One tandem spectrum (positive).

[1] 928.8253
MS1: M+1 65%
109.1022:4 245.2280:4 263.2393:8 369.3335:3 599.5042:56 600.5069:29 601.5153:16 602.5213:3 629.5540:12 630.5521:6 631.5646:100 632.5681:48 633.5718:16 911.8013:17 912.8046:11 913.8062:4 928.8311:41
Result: Likely formula C59H106O6 ([M+NH4]+, ion C59H110NO6+). Estimated probability 0.98. It comes off at 9.5 min. CE 20.
Peak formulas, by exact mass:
  m/z 928.8311 C59H110NO6+ (precursor)
  m/z 912.8046 C58H106NO6+ (loss of CH4)
  m/z 911.8013 C59H107O6+ (loss of NH3)
  m/z 631.5646 C41H75O4+
  m/z 629.5540 C41H73O4+
  m/z 601.5153 C39H69O4+
  m/z 599.5042 C39H67O4+

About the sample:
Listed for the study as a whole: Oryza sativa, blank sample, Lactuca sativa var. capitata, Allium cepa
Instrument: Waters Xevo G2 Q-Tof
Sample: tissue: caryopsis; cultivar: Gohyakumangoku; organism: Oryza sativa
Data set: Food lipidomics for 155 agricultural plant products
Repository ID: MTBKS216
